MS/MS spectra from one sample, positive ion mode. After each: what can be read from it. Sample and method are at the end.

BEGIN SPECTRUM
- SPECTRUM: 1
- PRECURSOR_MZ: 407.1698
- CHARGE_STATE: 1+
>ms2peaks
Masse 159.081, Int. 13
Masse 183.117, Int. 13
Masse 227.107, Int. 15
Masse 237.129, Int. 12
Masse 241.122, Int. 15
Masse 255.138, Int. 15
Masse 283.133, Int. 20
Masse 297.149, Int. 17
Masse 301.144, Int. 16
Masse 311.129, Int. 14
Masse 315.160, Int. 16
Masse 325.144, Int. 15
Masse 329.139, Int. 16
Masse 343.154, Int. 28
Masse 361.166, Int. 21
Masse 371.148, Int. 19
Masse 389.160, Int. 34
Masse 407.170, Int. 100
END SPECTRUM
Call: Ion C21H27O8+, likely [M+H]+ of C21H26O8; structure open. Confidence 0.83. Eluted at 339 s.
Assigned peaks: 159.081 C11H11O+; 183.117 C14H15+; 227.107 C15H15O2+; 241.122 C16H17O2+; 255.138 C17H19O2+; 283.133 C18H19O3+; 297.149 C19H21O3+; 301.144 C18H21O4+; 311.129 C19H19O4+ (loss of C2H8O4); 315.160 C19H23O4+ (loss of C2H4O4); 325.144 C20H21O4+ (loss of CH6O4); 329.139 C19H21O5+ (loss of C2H6O3); 343.154 C20H23O5+ (loss of CH2O2 + H2O); 361.166 C20H25O6+ (loss of CH2O2); 389.160 C21H25O7+ (loss of H2O); 407.170 precursor

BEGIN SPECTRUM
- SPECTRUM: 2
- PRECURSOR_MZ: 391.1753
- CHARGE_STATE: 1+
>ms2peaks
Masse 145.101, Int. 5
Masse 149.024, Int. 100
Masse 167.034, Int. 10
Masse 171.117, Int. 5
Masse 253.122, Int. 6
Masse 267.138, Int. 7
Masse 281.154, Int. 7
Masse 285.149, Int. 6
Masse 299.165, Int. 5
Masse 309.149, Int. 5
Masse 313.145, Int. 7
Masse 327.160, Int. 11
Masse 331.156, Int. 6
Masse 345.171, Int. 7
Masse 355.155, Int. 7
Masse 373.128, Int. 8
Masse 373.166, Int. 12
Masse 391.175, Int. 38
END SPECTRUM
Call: The ion is C21H27O7+. Confidence 1.00. Eluted at 347 s.
Assigned peaks: 145.101 C11H13+; 149.024 C8H5O3+; 167.034 C8H7O4+; 171.117 C13H15+; 253.122 C17H17O2+; 267.138 C18H19O2+; 281.154 C19H21O2+; 285.149 C18H21O3+; 299.165 C19H23O3+ (loss of C2H4O4); 309.149 C20H21O3+ (loss of CH6O4); 327.160 C20H23O4+ (loss of CH2O2 + H2O); 345.171 C20H25O5+ (loss of CH2O2); 355.155 C21H23O5+ (loss of 2 H2O); 391.175 precursor

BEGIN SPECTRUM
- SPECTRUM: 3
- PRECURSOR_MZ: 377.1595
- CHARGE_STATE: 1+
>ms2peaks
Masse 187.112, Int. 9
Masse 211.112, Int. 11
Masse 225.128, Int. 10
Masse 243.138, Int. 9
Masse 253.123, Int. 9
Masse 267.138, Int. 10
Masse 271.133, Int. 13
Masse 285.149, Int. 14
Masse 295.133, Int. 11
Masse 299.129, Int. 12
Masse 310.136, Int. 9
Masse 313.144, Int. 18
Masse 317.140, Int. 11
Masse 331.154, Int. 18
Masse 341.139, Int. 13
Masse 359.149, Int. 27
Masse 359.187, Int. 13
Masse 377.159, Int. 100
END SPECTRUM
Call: The ion is C20H25O7+. Confidence 1.00. Eluted at 357 s.
Assigned peaks: 187.112 C13H15O+; 211.112 C15H15O+; 225.128 C16H17O+; 243.138 C16H19O2+; 253.123 C17H17O2+; 267.138 C18H19O2+; 271.133 C17H19O3+; 285.149 C18H21O3+ (loss of C2H4O4); 295.133 C19H19O3+ (loss of CH6O4); 299.129 C18H19O4+ (loss of C2H6O3); 313.144 C19H21O4+ (loss of CH2O2 + H2O); 331.154 C19H23O5+ (loss of CH2O2); 341.139 C20H21O5+ (loss of 2 H2O); 359.149 C20H23O6+ (loss of H2O); 377.159 precursor

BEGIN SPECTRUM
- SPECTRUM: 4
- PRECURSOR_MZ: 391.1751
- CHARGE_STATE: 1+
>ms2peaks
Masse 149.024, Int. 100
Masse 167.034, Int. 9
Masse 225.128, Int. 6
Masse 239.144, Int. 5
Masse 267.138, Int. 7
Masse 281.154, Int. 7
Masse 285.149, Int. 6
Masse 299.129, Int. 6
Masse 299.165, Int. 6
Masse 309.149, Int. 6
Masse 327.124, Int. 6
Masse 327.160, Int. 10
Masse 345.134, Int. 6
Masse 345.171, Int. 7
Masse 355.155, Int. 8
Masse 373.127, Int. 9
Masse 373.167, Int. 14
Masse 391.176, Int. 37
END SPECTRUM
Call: Ion C21H27O7+, likely [M+H]+ of C21H26O7; structure open. Confidence 0.77. Eluted at 338 s.
Structure candidates for C21H26O7 [M+H]+, most likely first: 0.24 Salvinorin B, COC(=O)C1CC(O)C(=O)C2C1(C)CCC1C(=O)OC(c3ccoc3)CC12C; 0.10 C=C1CC23CC1(O)CCC2C12C=COC(O1)C(C)(C(=O)OC)C2C3C(=O)OC; 0.06 CCOC(=O)C1CC(O)CC2C1C1CC3(OC(c4ccoc4)CC23C)C(=O)O1; 0.60 other
Assigned peaks: 149.024 C8H5O3+; 167.034 C8H7O4+; 225.128 C16H17O+; 267.138 C18H19O2+; 281.154 C19H21O2+; 285.149 C18H21O3+; 299.129 C18H19O4+ (loss of C3H8O3); 299.165 C19H23O3+ (loss of C2H4O4); 309.149 C20H21O3+ (loss of CH6O4); 327.124 C19H19O5+ (loss of C2H8O2); 327.160 C20H23O4+ (loss of CH2O2 + H2O); 345.134 C19H21O6+ (loss of C2H6O); 345.171 C20H25O5+ (loss of CH2O2); 355.155 C21H23O5+ (loss of 2 H2O); 391.176 precursor

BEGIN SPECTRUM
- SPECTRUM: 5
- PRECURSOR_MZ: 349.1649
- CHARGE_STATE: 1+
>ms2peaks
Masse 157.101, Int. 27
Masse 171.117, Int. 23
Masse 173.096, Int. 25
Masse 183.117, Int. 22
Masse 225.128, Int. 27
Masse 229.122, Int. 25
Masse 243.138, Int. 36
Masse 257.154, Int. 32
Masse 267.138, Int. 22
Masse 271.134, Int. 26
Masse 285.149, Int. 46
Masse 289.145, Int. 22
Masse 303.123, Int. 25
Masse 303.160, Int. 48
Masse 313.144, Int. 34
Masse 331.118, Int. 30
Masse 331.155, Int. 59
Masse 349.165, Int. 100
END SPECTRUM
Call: The ion is C19H25O6+. Confidence 1.00. Eluted at 339 s.
Assigned peaks: 157.101 C12H13+; 171.117 C13H15+; 173.096 C12H13O+; 183.117 C14H15+; 225.128 C16H17O+; 229.122 C15H17O2+; 243.138 C16H19O2+; 257.154 C17H21O2+ (loss of C2H4O4); 267.138 C18H19O2+ (loss of CH6O4); 271.134 C17H19O3+ (loss of C2H6O3); 285.149 C18H21O3+ (loss of CH2O2 + H2O); 289.145 C17H21O4+ (loss of C2H4O2); 303.123 C17H19O5+ (loss of C2H6O); 303.160 C18H23O4+ (loss of CH2O2); 313.144 C19H21O4+ (loss of 2 H2O); 331.155 C19H23O5+ (loss of H2O); 349.165 precursor

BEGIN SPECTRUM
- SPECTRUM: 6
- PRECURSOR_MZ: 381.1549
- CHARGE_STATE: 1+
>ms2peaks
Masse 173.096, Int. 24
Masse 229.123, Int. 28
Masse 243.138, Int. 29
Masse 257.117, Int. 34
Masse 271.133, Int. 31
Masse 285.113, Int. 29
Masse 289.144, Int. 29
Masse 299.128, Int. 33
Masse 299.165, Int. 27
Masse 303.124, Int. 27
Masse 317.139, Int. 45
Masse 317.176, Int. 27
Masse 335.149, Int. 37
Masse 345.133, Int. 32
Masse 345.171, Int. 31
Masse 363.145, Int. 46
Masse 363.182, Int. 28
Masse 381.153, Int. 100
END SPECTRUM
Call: Ion C19H25O8+, likely [M+H]+ of C19H24O8; structure open. Confidence 0.90. Eluted at 344 s.
Assigned peaks: 173.096 C12H13O+; 229.123 C15H17O2+; 243.138 C16H19O2+; 257.117 C16H17O3+; 271.133 C17H19O3+; 285.113 C17H17O4+ (loss of C2H8O4); 289.144 C17H21O4+ (loss of C2H4O4); 299.128 C18H19O4+ (loss of CH6O4); 317.139 C18H21O5+ (loss of CH2O2 + H2O); 335.149 C18H23O6+ (loss of CH2O2); 345.133 C19H21O6+ (loss of 2 H2O); 363.145 C19H23O7+ (loss of H2O); 381.153 precursor

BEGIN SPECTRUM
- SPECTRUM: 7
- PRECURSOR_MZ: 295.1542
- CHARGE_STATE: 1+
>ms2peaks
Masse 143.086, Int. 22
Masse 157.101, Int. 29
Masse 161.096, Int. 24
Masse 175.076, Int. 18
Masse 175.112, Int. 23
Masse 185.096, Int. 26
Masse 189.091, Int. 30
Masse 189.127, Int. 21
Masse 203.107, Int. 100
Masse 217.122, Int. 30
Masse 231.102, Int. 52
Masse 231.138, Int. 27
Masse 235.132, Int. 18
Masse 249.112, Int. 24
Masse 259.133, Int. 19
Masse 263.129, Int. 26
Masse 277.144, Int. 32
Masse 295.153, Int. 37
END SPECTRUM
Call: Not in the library, but it fragments like Deoxynivalenol (CC1=CC2OC3C(O)CC(C)(C34CO4)C2(CO)C(O)C1=O) offset by -1.9793 = +CH2 -O. Likely C16H22O5, observed as [M+H]+. The scaffold is a hypothesis. Eluted at 349 s.
Assigned peaks: 143.086 C11H11+; 157.101 C12H13+; 161.096 C11H13O+; 175.076 C11H11O2+; 175.112 C12H15O+; 185.096 C13H13O+; 189.091 C12H13O2+; 203.107 C13H15O2+ (loss of C3H8O3); 217.122 C14H17O2+ (loss of C2H6O3); 231.102 C14H15O3+ (loss of C2H8O2); 249.112 C14H17O4+ (loss of C2H6O); 259.133 C16H19O3+ (loss of 2 H2O); 277.144 C16H21O4+ (loss of H2O); 295.153 precursor

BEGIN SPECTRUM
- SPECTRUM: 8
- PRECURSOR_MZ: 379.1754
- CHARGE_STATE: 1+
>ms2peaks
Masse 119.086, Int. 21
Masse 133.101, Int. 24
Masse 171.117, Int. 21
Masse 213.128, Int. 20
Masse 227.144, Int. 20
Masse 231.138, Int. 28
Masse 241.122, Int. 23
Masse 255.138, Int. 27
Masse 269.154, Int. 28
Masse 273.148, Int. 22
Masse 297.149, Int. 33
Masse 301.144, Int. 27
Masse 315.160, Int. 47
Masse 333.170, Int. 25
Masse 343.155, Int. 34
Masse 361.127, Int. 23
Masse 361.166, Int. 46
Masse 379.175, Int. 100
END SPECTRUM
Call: Ion C20H27O7+, likely [M+H]+ of C20H26O7; structure open. Confidence 0.96. Eluted at 356 s.
Assigned peaks: 119.086 C9H11+; 133.101 C10H13+; 171.117 C13H15+; 213.128 C15H17O+; 227.144 C16H19O+; 231.138 C15H19O2+; 241.122 C16H17O2+; 255.138 C17H19O2+; 269.154 C18H21O2+; 273.148 C17H21O3+; 297.149 C19H21O3+ (loss of CH6O4); 301.144 C18H21O4+ (loss of C2H6O3); 315.160 C19H23O4+ (loss of CH2O2 + H2O); 333.170 C19H25O5+ (loss of CH2O2); 343.155 C20H23O5+ (loss of 2 H2O); 361.166 C20H25O6+ (loss of H2O); 379.175 precursor

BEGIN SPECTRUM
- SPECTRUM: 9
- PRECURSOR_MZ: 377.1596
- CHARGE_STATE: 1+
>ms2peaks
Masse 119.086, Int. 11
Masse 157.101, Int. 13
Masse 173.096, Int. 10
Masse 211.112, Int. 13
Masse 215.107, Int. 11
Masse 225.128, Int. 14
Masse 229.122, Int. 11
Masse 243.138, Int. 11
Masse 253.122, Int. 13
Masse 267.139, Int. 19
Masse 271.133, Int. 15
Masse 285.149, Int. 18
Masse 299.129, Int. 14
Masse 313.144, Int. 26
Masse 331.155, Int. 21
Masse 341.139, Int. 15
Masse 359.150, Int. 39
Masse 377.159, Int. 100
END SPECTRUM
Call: The ion is C20H25O7+. Confidence 1.00. Eluted at 338 s.
Assigned peaks: 119.086 C9H11+; 157.101 C12H13+; 173.096 C12H13O+; 211.112 C15H15O+; 215.107 C14H15O2+; 225.128 C16H17O+; 229.122 C15H17O2+; 243.138 C16H19O2+; 253.122 C17H17O2+; 267.139 C18H19O2+; 271.133 C17H19O3+; 285.149 C18H21O3+ (loss of C2H4O4); 313.144 C19H21O4+ (loss of CH2O2 + H2O); 331.155 C19H23O5+ (loss of CH2O2); 341.139 C20H21O5+ (loss of 2 H2O); 359.150 C20H23O6+ (loss of H2O); 377.159 precursor

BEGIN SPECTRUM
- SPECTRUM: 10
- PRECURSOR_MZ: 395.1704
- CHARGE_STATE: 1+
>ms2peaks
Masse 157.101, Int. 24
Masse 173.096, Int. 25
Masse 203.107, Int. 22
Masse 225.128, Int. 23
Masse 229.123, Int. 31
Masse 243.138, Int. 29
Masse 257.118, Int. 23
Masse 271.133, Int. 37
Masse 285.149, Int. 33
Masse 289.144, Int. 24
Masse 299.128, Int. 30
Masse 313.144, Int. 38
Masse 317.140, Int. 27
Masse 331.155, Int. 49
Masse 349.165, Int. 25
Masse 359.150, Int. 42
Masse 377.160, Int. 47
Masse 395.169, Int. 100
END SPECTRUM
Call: The ion is C20H27O8+. Confidence 1.00. Eluted at 354 s.
Assigned peaks: 157.101 C12H13+; 173.096 C12H13O+; 203.107 C13H15O2+; 225.128 C16H17O+; 229.123 C15H17O2+; 243.138 C16H19O2+; 257.118 C16H17O3+; 271.133 C17H19O3+; 285.149 C18H21O3+; 289.144 C17H21O4+; 299.128 C18H19O4+ (loss of C2H8O4); 313.144 C19H21O4+ (loss of CH6O4); 331.155 C19H23O5+ (loss of CH2O2 + H2O); 349.165 C19H25O6+ (loss of CH2O2); 359.150 C20H23O6+ (loss of 2 H2O); 377.160 C20H25O7+ (loss of H2O); 395.169 precursor

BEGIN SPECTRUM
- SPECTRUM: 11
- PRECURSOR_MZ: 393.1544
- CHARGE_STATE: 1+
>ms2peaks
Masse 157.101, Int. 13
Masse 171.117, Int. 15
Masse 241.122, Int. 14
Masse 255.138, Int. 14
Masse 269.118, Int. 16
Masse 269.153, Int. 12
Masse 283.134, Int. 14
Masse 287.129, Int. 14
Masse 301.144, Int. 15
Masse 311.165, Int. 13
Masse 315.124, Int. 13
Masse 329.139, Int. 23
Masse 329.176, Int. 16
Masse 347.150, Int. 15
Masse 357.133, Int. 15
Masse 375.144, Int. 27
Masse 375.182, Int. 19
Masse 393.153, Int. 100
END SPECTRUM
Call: The ion is C20H25O8+. Confidence 1.00. Eluted at 348 s.
Assigned peaks: 157.101 C12H13+; 171.117 C13H15+; 241.122 C16H17O2+; 255.138 C17H19O2+; 269.118 C17H17O3+; 283.134 C18H19O3+; 287.129 C17H19O4+; 301.144 C18H21O4+ (loss of C2H4O4); 315.124 C18H19O5+ (loss of C2H6O3); 329.139 C19H21O5+ (loss of CH2O2 + H2O); 347.150 C19H23O6+ (loss of CH2O2); 357.133 C20H21O6+ (loss of 2 H2O); 375.144 C20H23O7+ (loss of H2O); 393.153 precursor

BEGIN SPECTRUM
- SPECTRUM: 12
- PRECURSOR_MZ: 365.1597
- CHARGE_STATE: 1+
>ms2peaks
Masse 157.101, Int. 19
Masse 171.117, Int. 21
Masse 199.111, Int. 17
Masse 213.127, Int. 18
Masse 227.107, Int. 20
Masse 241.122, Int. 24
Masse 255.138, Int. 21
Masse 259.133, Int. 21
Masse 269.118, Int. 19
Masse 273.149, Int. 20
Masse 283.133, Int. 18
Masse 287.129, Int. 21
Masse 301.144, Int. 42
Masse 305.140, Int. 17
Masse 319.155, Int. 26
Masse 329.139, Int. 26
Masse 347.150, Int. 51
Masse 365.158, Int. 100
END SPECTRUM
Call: The ion is C19H25O7+. Confidence 1.00. Eluted at 352 s.
Assigned peaks: 157.101 C12H13+; 171.117 C13H15+; 199.111 C14H15O+; 213.127 C15H17O+; 227.107 C15H15O2+; 241.122 C16H17O2+; 255.138 C17H19O2+; 259.133 C16H19O3+; 269.118 C17H17O3+ (loss of C2H8O4); 273.149 C17H21O3+ (loss of C2H4O4); 283.133 C18H19O3+ (loss of CH6O4); 287.129 C17H19O4+ (loss of C2H6O3); 301.144 C18H21O4+ (loss of CH2O2 + H2O); 319.155 C18H23O5+ (loss of CH2O2); 329.139 C19H21O5+ (loss of 2 H2O); 347.150 C19H23O6+ (loss of H2O); 365.158 precursor

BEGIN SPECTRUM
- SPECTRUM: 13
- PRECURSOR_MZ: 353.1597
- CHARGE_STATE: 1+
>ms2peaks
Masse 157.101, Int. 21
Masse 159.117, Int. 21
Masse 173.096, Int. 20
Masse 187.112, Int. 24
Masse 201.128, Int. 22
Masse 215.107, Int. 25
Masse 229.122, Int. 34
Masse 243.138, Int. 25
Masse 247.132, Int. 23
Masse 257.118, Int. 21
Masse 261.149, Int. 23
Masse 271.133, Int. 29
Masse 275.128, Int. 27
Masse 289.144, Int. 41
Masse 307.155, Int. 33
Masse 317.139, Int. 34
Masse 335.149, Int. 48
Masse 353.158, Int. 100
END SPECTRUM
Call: Ion C18H25O7+, likely [M+H]+ of C18H24O7; structure open. Confidence 0.96. Eluted at 355 s.
Assigned peaks: 157.101 C12H13+; 159.117 C12H15+; 173.096 C12H13O+; 187.112 C13H15O+; 201.128 C14H17O+; 215.107 C14H15O2+; 229.122 C15H17O2+; 243.138 C16H19O2+; 247.132 C15H19O3+; 257.118 C16H17O3+ (loss of C2H8O4); 261.149 C16H21O3+ (loss of C2H4O4); 271.133 C17H19O3+ (loss of CH6O4); 275.128 C16H19O4+ (loss of C2H6O3); 289.144 C17H21O4+ (loss of CH2O2 + H2O); 307.155 C17H23O5+ (loss of CH2O2); 317.139 C18H21O5+ (loss of 2 H2O); 335.149 C18H23O6+ (loss of H2O); 353.158 precursor

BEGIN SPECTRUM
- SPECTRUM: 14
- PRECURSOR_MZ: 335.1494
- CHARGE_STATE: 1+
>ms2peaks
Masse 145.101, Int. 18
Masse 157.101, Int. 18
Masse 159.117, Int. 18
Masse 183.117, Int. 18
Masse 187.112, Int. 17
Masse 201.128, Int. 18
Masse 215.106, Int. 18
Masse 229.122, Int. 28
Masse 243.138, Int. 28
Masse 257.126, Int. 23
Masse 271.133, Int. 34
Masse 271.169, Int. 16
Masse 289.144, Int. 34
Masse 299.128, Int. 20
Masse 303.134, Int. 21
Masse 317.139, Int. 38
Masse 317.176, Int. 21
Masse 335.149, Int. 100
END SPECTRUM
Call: The ion is C18H23O6+. Confidence 1.00. Eluted at 353 s.
Assigned peaks: 145.101 C11H13+; 157.101 C12H13+; 159.117 C12H15+; 183.117 C14H15+; 187.112 C13H15O+; 201.128 C14H17O+; 215.106 C14H15O2+; 229.122 C15H17O2+; 243.138 C16H19O2+ (loss of C2H4O4); 271.133 C17H19O3+ (loss of CH2O2 + H2O); 289.144 C17H21O4+ (loss of CH2O2); 299.128 C18H19O4+ (loss of 2 H2O); 317.139 C18H21O5+ (loss of H2O); 335.149 precursor

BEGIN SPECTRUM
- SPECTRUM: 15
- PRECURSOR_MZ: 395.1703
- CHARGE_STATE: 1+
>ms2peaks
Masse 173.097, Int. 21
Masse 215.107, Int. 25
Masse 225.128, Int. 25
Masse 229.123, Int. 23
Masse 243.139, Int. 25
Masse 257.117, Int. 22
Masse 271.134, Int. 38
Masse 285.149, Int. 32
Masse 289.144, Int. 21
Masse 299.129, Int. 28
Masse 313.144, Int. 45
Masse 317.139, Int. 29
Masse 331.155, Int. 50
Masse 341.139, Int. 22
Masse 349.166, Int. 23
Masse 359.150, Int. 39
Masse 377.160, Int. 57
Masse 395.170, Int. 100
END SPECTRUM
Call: Ion C20H27O8+, likely [M+H]+ of C20H26O8; structure open. Class: Prenol lipids. Confidence 0.93. Eluted at 348 s.
Assigned peaks: 173.097 C12H13O+; 215.107 C14H15O2+; 225.128 C16H17O+; 229.123 C15H17O2+; 243.139 C16H19O2+; 257.117 C16H17O3+; 271.134 C17H19O3+; 285.149 C18H21O3+; 289.144 C17H21O4+; 299.129 C18H19O4+ (loss of C2H8O4); 313.144 C19H21O4+ (loss of CH6O4); 317.139 C18H21O5+ (loss of C2H6O3); 331.155 C19H23O5+ (loss of CH2O2 + H2O); 341.139 C20H21O5+ (loss of 3 H2O); 349.166 C19H25O6+ (loss of CH2O2); 359.150 C20H23O6+ (loss of 2 H2O); 377.160 C20H25O7+ (loss of H2O); 395.170 precursor

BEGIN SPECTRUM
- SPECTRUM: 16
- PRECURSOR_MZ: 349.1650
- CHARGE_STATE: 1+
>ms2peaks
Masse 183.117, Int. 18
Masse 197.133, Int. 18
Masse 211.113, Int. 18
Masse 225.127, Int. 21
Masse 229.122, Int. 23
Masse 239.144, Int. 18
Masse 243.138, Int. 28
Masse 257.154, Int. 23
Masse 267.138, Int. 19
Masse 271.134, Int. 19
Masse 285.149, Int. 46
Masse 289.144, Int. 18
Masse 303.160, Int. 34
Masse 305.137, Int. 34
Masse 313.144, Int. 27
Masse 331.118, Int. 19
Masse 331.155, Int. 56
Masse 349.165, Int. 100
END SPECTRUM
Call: The ion is C19H25O6+. Confidence 1.00. Eluted at 352 s.
Assigned peaks: 183.117 C14H15+; 197.133 C15H17+; 211.113 C15H15O+; 225.127 C16H17O+; 229.122 C15H17O2+; 239.144 C17H19O+; 243.138 C16H19O2+; 257.154 C17H21O2+ (loss of C2H4O4); 267.138 C18H19O2+ (loss of CH6O4); 271.134 C17H19O3+ (loss of C2H6O3); 285.149 C18H21O3+ (loss of CH2O2 + H2O); 289.144 C17H21O4+ (loss of C2H4O2); 303.160 C18H23O4+ (loss of CH2O2); 313.144 C19H21O4+ (loss of 2 H2O); 331.155 C19H23O5+ (loss of H2O); 349.165 precursor

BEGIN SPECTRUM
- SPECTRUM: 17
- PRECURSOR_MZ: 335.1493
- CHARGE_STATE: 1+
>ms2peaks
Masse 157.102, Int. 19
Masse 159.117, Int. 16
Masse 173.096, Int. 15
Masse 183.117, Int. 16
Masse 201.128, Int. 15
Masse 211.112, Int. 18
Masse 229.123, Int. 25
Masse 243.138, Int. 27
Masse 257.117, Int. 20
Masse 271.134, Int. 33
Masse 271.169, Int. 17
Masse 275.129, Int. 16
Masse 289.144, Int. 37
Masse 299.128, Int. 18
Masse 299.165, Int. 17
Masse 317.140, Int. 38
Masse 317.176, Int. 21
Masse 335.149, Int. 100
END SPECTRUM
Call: The ion is C18H23O6+. Confidence 1.00. Eluted at 347 s.
Assigned peaks: 157.102 C12H13+; 159.117 C12H15+; 173.096 C12H13O+; 183.117 C14H15+; 201.128 C14H17O+; 211.112 C15H15O+; 229.123 C15H17O2+; 243.138 C16H19O2+ (loss of C2H4O4); 257.117 C16H17O3+ (loss of C2H6O3); 271.134 C17H19O3+ (loss of CH2O2 + H2O); 289.144 C17H21O4+ (loss of CH2O2); 299.128 C18H19O4+ (loss of 2 H2O); 317.140 C18H21O5+ (loss of H2O); 335.149 precursor

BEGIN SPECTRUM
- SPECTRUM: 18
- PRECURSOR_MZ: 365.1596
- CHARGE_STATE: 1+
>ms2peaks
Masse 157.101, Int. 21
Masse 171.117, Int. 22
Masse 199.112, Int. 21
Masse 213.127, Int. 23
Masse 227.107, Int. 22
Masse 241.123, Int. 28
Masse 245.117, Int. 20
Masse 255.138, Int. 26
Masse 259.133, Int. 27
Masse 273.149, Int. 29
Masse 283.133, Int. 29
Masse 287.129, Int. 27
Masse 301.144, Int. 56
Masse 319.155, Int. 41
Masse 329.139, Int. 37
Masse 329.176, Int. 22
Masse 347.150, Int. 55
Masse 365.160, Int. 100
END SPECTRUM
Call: The ion is C19H25O7+. Confidence 1.00. Eluted at 340 s.
Assigned peaks: 157.101 C12H13+; 171.117 C13H15+; 199.112 C14H15O+; 213.127 C15H17O+; 227.107 C15H15O2+; 241.123 C16H17O2+; 245.117 C15H17O3+; 255.138 C17H19O2+; 259.133 C16H19O3+; 273.149 C17H21O3+ (loss of C2H4O4); 283.133 C18H19O3+ (loss of CH6O4); 287.129 C17H19O4+ (loss of C2H6O3); 301.144 C18H21O4+ (loss of CH2O2 + H2O); 319.155 C18H23O5+ (loss of CH2O2); 329.139 C19H21O5+ (loss of 2 H2O); 347.150 C19H23O6+ (loss of H2O); 365.160 precursor

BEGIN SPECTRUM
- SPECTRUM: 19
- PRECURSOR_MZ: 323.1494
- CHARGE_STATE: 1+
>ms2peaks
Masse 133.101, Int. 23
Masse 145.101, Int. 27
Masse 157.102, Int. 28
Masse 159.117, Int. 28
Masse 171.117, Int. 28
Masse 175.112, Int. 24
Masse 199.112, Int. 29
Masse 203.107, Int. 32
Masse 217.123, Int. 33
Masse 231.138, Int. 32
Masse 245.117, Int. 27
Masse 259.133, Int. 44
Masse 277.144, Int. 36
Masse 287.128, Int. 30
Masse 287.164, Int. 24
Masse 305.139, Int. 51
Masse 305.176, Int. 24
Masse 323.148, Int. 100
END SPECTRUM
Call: Ion C17H23O6+, likely [M+H]+ of C17H22O6; structure open. Confidence 0.91. Eluted at 349 s.
Assigned peaks: 133.101 C10H13+; 145.101 C11H13+; 157.102 C12H13+; 159.117 C12H15+; 171.117 C13H15+; 175.112 C12H15O+; 199.112 C14H15O+; 203.107 C13H15O2+; 217.123 C14H17O2+; 231.138 C15H19O2+ (loss of C2H4O4); 245.117 C15H17O3+ (loss of C2H6O3); 259.133 C16H19O3+ (loss of CH2O2 + H2O); 277.144 C16H21O4+ (loss of CH2O2); 287.128 C17H19O4+ (loss of 2 H2O); 305.139 C17H21O5+ (loss of H2O); 323.148 precursor

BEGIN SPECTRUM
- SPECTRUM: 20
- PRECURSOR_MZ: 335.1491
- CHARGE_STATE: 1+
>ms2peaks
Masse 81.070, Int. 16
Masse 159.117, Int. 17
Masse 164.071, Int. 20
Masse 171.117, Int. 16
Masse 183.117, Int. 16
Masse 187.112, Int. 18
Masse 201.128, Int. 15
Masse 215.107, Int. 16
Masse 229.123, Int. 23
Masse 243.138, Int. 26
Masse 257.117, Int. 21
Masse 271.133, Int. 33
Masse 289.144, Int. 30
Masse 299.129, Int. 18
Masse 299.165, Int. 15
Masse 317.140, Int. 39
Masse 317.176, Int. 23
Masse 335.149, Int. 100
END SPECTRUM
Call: The ion is C18H23O6+. Confidence 1.00. Eluted at 341 s.
Assigned peaks: 81.070 C6H9+; 159.117 C12H15+; 171.117 C13H15+; 183.117 C14H15+; 187.112 C13H15O+; 201.128 C14H17O+; 215.107 C14H15O2+; 229.123 C15H17O2+; 243.138 C16H19O2+ (loss of C2H4O4); 257.117 C16H17O3+ (loss of C2H6O3); 271.133 C17H19O3+ (loss of CH2O2 + H2O); 289.144 C17H21O4+ (loss of CH2O2); 299.129 C18H19O4+ (loss of 2 H2O); 317.140 C18H21O5+ (loss of H2O); 335.149 precursor

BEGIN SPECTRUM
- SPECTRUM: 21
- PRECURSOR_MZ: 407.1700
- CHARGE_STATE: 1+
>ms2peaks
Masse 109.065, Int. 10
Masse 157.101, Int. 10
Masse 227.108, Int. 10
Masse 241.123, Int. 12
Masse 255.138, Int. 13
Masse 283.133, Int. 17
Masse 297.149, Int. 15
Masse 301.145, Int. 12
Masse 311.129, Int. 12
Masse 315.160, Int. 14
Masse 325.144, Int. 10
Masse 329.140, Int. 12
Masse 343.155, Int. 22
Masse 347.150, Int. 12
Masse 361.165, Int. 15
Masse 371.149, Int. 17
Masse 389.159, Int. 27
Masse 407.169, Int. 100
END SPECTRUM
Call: Ion C21H27O8+, likely [M+H]+ of C21H26O8; structure open. Confidence 0.83. Eluted at 351 s.
Assigned peaks: 109.065 C7H9O+; 157.101 C12H13+; 227.108 C15H15O2+; 241.123 C16H17O2+; 255.138 C17H19O2+; 283.133 C18H19O3+; 297.149 C19H21O3+; 301.145 C18H21O4+; 311.129 C19H19O4+ (loss of C2H8O4); 315.160 C19H23O4+ (loss of C2H4O4); 325.144 C20H21O4+ (loss of CH6O4); 343.155 C20H23O5+ (loss of CH2O2 + H2O); 347.150 C19H23O6+ (loss of C2H4O2); 361.165 C20H25O6+ (loss of CH2O2); 371.149 C21H23O6+ (loss of 2 H2O); 389.159 C21H25O7+ (loss of H2O); 407.169 precursor

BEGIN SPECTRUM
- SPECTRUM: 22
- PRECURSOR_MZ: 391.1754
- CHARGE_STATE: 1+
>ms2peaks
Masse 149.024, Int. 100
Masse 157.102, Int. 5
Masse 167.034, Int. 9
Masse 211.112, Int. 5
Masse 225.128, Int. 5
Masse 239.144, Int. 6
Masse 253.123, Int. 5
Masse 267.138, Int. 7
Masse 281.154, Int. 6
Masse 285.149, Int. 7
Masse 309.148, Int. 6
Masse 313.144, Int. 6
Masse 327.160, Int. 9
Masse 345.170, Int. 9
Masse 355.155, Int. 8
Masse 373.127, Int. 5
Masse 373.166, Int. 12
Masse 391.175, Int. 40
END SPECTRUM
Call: The ion is C21H27O7+. Confidence 1.00. Eluted at 356 s.
Assigned peaks: 149.024 C8H5O3+; 157.102 C12H13+; 167.034 C8H7O4+; 211.112 C15H15O+; 225.128 C16H17O+; 239.144 C17H19O+; 253.123 C17H17O2+; 267.138 C18H19O2+; 281.154 C19H21O2+; 285.149 C18H21O3+; 309.148 C20H21O3+ (loss of CH6O4); 313.144 C19H21O4+ (loss of C2H6O3); 327.160 C20H23O4+ (loss of CH2O2 + H2O); 345.170 C20H25O5+ (loss of CH2O2); 355.155 C21H23O5+ (loss of 2 H2O); 373.166 C21H25O6+ (loss of H2O); 391.175 precursor

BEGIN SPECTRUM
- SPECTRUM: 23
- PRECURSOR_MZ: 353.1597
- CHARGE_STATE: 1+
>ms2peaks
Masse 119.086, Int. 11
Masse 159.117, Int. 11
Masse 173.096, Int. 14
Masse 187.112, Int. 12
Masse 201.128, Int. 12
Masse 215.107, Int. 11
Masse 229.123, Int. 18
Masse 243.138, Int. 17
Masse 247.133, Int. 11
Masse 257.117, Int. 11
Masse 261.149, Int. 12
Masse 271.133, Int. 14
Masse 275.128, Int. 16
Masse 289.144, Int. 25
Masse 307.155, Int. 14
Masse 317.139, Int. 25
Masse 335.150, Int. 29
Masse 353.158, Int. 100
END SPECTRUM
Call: Ion C18H25O7+, likely [M+H]+ of C18H24O7; structure open. Confidence 0.93. Eluted at 342 s.
Assigned peaks: 119.086 C9H11+; 159.117 C12H15+; 173.096 C12H13O+; 187.112 C13H15O+; 201.128 C14H17O+; 215.107 C14H15O2+; 229.123 C15H17O2+; 243.138 C16H19O2+; 247.133 C15H19O3+; 257.117 C16H17O3+ (loss of C2H8O4); 261.149 C16H21O3+ (loss of C2H4O4); 271.133 C17H19O3+ (loss of CH6O4); 275.128 C16H19O4+ (loss of C2H6O3); 289.144 C17H21O4+ (loss of CH2O2 + H2O); 307.155 C17H23O5+ (loss of CH2O2); 317.139 C18H21O5+ (loss of 2 H2O); 335.150 C18H23O6+ (loss of H2O); 353.158 precursor

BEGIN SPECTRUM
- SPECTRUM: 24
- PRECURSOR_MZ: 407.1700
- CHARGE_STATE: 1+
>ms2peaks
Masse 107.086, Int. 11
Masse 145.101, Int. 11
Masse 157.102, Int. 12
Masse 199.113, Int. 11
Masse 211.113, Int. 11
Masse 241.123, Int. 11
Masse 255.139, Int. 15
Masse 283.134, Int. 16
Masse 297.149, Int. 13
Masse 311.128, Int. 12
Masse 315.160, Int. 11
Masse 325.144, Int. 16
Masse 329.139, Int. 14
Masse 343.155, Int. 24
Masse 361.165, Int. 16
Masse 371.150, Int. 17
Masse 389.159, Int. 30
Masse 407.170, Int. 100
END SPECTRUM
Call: Ion C21H27O8+, likely [M+H]+ of C21H26O8; structure open. Confidence 0.82. Eluted at 345 s.
Assigned peaks: 107.086 C8H11+; 145.101 C11H13+; 157.102 C12H13+; 199.113 C14H15O+; 211.113 C15H15O+; 241.123 C16H17O2+; 255.139 C17H19O2+; 283.134 C18H19O3+; 297.149 C19H21O3+; 311.128 C19H19O4+ (loss of C2H8O4); 315.160 C19H23O4+ (loss of C2H4O4); 325.144 C20H21O4+ (loss of CH6O4); 329.139 C19H21O5+ (loss of C2H6O3); 343.155 C20H23O5+ (loss of CH2O2 + H2O); 361.165 C20H25O6+ (loss of CH2O2); 371.150 C21H23O6+ (loss of 2 H2O); 389.159 C21H25O7+ (loss of H2O); 407.170 precursor

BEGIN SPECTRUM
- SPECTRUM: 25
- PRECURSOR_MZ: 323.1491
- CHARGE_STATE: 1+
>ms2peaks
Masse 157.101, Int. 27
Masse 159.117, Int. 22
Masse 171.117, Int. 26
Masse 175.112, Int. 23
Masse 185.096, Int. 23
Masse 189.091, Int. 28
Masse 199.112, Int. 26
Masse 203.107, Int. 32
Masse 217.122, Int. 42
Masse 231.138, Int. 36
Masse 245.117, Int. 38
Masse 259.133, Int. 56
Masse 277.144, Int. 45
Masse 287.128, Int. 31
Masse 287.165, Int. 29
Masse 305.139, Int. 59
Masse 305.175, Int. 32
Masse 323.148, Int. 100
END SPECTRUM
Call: Ion C17H23O6+, likely [M+H]+ of C17H22O6; structure open. Confidence 0.90. Eluted at 355 s.
Assigned peaks: 157.101 C12H13+; 159.117 C12H15+; 171.117 C13H15+; 175.112 C12H15O+; 185.096 C13H13O+; 189.091 C12H13O2+; 199.112 C14H15O+; 203.107 C13H15O2+; 217.122 C14H17O2+; 231.138 C15H19O2+ (loss of C2H4O4); 245.117 C15H17O3+ (loss of C2H6O3); 259.133 C16H19O3+ (loss of CH2O2 + H2O); 277.144 C16H21O4+ (loss of CH2O2); 287.128 C17H19O4+ (loss of 2 H2O); 305.139 C17H21O5+ (loss of H2O); 323.148 precursor

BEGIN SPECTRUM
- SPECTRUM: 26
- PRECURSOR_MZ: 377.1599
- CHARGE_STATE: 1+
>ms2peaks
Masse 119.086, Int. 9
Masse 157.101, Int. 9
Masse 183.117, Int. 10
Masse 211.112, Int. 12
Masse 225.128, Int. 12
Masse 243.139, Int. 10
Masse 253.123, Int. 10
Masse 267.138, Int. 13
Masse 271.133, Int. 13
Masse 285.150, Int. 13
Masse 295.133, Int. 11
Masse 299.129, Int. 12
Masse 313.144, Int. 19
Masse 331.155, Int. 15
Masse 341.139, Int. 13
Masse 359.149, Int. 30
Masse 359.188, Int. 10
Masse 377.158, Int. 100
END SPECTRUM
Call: The ion is C20H25O7+. Confidence 1.00. Eluted at 345 s.
Assigned peaks: 119.086 C9H11+; 157.101 C12H13+; 183.117 C14H15+; 211.112 C15H15O+; 225.128 C16H17O+; 243.139 C16H19O2+; 253.123 C17H17O2+; 267.138 C18H19O2+; 271.133 C17H19O3+; 285.150 C18H21O3+ (loss of C2H4O4); 295.133 C19H19O3+ (loss of CH6O4); 299.129 C18H19O4+ (loss of C2H6O3); 313.144 C19H21O4+ (loss of CH2O2 + H2O); 331.155 C19H23O5+ (loss of CH2O2); 341.139 C20H21O5+ (loss of 2 H2O); 359.149 C20H23O6+ (loss of H2O); 377.158 precursor

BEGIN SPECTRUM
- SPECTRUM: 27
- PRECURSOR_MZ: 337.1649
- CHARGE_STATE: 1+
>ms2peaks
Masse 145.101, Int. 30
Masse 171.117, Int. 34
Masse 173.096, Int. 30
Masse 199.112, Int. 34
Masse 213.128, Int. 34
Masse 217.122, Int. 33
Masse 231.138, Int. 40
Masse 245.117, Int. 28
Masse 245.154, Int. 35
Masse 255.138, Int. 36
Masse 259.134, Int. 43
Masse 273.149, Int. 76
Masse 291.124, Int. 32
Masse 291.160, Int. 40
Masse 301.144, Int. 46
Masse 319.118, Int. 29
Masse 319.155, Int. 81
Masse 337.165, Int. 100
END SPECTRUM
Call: The ion is C18H25O6+. Confidence 1.00. Eluted at 353 s.
Assigned peaks: 145.101 C11H13+; 171.117 C13H15+; 173.096 C12H13O+; 199.112 C14H15O+; 213.128 C15H17O+; 217.122 C14H17O2+; 231.138 C15H19O2+; 245.117 C15H17O3+ (loss of C3H8O3); 245.154 C16H21O2+ (loss of C2H4O4); 255.138 C17H19O2+ (loss of CH6O4); 259.134 C16H19O3+ (loss of C2H6O3); 273.149 C17H21O3+ (loss of CH2O2 + H2O); 291.124 C16H19O5+ (loss of C2H6O); 291.160 C17H23O4+ (loss of CH2O2); 301.144 C18H21O4+ (loss of 2 H2O); 319.155 C18H23O5+ (loss of H2O); 337.165 precursor

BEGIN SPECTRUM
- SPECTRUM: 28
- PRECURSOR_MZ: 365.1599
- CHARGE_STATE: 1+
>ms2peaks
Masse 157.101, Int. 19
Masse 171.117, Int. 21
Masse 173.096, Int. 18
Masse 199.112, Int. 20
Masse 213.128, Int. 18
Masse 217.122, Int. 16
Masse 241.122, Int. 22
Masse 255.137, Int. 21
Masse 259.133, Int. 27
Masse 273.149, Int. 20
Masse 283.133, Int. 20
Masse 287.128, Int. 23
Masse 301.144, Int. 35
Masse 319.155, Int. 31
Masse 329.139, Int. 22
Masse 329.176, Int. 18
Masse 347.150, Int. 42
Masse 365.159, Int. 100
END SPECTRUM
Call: The ion is C19H25O7+. Confidence 1.00. Eluted at 346 s.
Assigned peaks: 157.101 C12H13+; 171.117 C13H15+; 173.096 C12H13O+; 199.112 C14H15O+; 213.128 C15H17O+; 217.122 C14H17O2+; 241.122 C16H17O2+; 255.137 C17H19O2+; 259.133 C16H19O3+; 273.149 C17H21O3+ (loss of C2H4O4); 283.133 C18H19O3+ (loss of CH6O4); 287.128 C17H19O4+ (loss of C2H6O3); 301.144 C18H21O4+ (loss of CH2O2 + H2O); 319.155 C18H23O5+ (loss of CH2O2); 329.139 C19H21O5+ (loss of 2 H2O); 347.150 C19H23O6+ (loss of H2O); 365.159 precursor

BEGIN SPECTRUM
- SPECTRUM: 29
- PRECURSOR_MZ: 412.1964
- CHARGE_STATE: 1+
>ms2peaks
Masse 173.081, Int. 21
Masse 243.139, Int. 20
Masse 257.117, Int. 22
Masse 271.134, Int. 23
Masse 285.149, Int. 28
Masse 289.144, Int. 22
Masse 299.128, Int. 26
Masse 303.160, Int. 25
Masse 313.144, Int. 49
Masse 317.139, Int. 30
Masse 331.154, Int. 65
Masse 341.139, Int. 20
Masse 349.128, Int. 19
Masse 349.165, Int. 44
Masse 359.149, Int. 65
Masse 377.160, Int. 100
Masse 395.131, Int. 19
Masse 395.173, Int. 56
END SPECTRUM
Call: Ion C20H30NO8+, likely [M+NH4]+ of C20H26O8; structure open. Confidence 0.95. Eluted at 341 s.
Assigned peaks: 173.081 C8H13O4+; 243.139 C16H19O2+; 271.134 C17H19O3+; 285.149 C18H21O3+; 289.144 C17H21O4+; 299.128 C18H19O4+; 303.160 C18H23O4+; 313.144 C19H21O4+ (loss of CH9NO4); 317.139 C18H21O5+ (loss of C2H9NO3); 331.154 C19H23O5+ (loss of CH7NO3); 341.139 C20H21O5+ (loss of H9NO3); 349.128 C18H21O7+ (loss of C2H9NO); 349.165 C19H25O6+ (loss of CH5NO2); 359.149 C20H23O6+ (loss of 2 H2O + NH3); 377.160 C20H25O7+ (loss of H2O + NH3)

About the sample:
Source given for the study: environmental samples
MS platform: Q Exactive
Material: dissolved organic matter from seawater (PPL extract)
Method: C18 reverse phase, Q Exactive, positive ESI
Extract: solid phase extraction (PPL), methanol
Title: Lab ETNP 2017 and 2018
Repository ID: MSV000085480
